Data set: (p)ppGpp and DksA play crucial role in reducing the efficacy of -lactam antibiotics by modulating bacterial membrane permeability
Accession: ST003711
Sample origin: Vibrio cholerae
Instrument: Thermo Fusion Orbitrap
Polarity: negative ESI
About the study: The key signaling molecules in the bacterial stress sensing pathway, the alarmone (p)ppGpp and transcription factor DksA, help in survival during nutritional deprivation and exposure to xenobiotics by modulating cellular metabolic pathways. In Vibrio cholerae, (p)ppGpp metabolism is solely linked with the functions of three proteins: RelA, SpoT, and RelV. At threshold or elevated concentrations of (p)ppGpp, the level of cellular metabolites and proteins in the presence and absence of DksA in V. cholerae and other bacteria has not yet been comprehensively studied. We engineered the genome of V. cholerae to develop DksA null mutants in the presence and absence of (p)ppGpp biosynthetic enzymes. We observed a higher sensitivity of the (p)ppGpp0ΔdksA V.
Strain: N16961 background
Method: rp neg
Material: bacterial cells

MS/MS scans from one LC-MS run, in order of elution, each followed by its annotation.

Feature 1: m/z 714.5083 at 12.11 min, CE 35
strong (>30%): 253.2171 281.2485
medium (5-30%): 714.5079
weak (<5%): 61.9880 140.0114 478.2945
[M-H]- of PE 16:1_18:1, C39H74NO8P (rule-based lipid annotation).
Assigned peaks: 253.2171 C16H29O2-; 281.2485 C18H33O2-; 478.2945 C23H45NO7P-; 714.5079 C39H73NO8P- precursor

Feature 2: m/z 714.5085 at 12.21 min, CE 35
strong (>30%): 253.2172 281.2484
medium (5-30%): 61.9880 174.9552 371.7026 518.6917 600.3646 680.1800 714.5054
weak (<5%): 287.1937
C39H73NO8P-; most likely C39H74NO8P as [M-H]-. No structure assigned. Likely class: Glycerophospholipids. Estimated probability 0.96.
Assigned peaks: 253.2172 C16H29O2-; 281.2484 C18H33O2-; 714.5054 C39H73NO8P- precursor

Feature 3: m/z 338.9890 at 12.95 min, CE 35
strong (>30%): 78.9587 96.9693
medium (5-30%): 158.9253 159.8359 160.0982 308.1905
C6H13O12P2-; most likely C6H14O12P2 as [M-H]-. No structure assigned. Likely class: Organooxygen compounds. Estimated probability 0.96.
Assigned peaks: 78.9587 O3P-; 96.9693 H2O4P-
Possible structures for C6H14O12P2 [M-H]- (probability): Fosfructose, O=P(O)(O)OCC1OC(O)(COP(=O)(O)O)C(O)C1O: 0.30; 1,6-di-O-phosphono-fructose, O=C(COP(=O)(O)O)C(O)C(O)C(O)COP(=O)(O)O: 0.14; Fructose 2,6-bisphosphate, O=P(O)(O)OCC1OC(CO)(OP(=O)(O)O)C(O)C1O: 0.13; other: 0.43

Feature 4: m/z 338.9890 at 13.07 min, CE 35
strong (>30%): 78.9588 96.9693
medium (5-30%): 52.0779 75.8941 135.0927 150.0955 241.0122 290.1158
C6H13O12P2-; most likely C6H14O12P2 as [M-H]-. No structure assigned. Likely class: Organooxygen compounds. Estimated probability 0.96.
Assigned peaks: 78.9588 O3P-; 96.9693 H2O4P-; 241.0122 C6H10O8P- (loss of H3PO4)
Possible structures for C6H14O12P2 [M-H]- (probability): Fosfructose, O=P(O)(O)OCC1OC(O)(COP(=O)(O)O)C(O)C1O: 0.30; 1,6-di-O-phosphono-fructose, O=C(COP(=O)(O)O)C(O)C(O)C(O)COP(=O)(O)O: 0.14; Fructose 2,6-bisphosphate, O=P(O)(O)OCC1OC(CO)(OP(=O)(O)O)C(O)C1O: 0.13; other: 0.43

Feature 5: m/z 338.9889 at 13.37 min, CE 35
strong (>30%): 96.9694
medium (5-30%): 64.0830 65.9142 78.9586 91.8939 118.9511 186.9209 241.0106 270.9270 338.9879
C6H13O12P2-; most likely C6H14O12P2 as [M-H]-. No structure assigned. Likely class: Organooxygen compounds. Estimated probability 0.96.
Assigned peaks: 78.9586 O3P-; 96.9694 H2O4P-; 186.9209 CHO7P2- (loss of C5H12O5); 338.9879 C6H13O12P2- precursor
Possible structures for C6H14O12P2 [M-H]- (probability): Fosfructose, O=P(O)(O)OCC1OC(O)(COP(=O)(O)O)C(O)C1O: 0.30; 1,6-di-O-phosphono-fructose, O=C(COP(=O)(O)O)C(O)C(O)C(O)COP(=O)(O)O: 0.14; Fructose 2,6-bisphosphate, O=P(O)(O)OCC1OC(CO)(OP(=O)(O)O)C(O)C1O: 0.13; other: 0.43

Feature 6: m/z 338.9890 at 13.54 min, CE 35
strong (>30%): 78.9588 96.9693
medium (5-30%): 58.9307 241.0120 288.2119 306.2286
C6H13O12P2-; most likely C6H14O12P2 as [M-H]-. No structure assigned. Likely class: Organooxygen compounds. Estimated probability 0.97.
Assigned peaks: 78.9588 O3P-; 96.9693 H2O4P-; 241.0120 C6H10O8P- (loss of H3PO4)
Possible structures for C6H14O12P2 [M-H]- (probability): Fosfructose, O=P(O)(O)OCC1OC(O)(COP(=O)(O)O)C(O)C1O: 0.30; 1,6-di-O-phosphono-fructose, O=C(COP(=O)(O)O)C(O)C(O)C(O)COP(=O)(O)O: 0.14; Fructose 2,6-bisphosphate, O=P(O)(O)OCC1OC(CO)(OP(=O)(O)O)C(O)C1O: 0.13; other: 0.43

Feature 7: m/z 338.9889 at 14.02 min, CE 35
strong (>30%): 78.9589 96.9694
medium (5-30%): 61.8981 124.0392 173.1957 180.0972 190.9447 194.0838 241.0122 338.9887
C6H13O12P2-; most likely C6H14O12P2 as [M-H]-. No structure assigned. Likely class: Organooxygen compounds. Estimated probability 0.95.
Assigned peaks: 78.9589 O3P-; 96.9694 H2O4P-; 241.0122 C6H10O8P- (loss of H3PO4); 338.9887 C6H13O12P2- precursor
Possible structures for C6H14O12P2 [M-H]- (probability): Fosfructose, O=P(O)(O)OCC1OC(O)(COP(=O)(O)O)C(O)C1O: 0.30; 1,6-di-O-phosphono-fructose, O=C(COP(=O)(O)O)C(O)C(O)C(O)COP(=O)(O)O: 0.14; Fructose 2,6-bisphosphate, O=P(O)(O)OCC1OC(CO)(OP(=O)(O)O)C(O)C1O: 0.13; other: 0.43
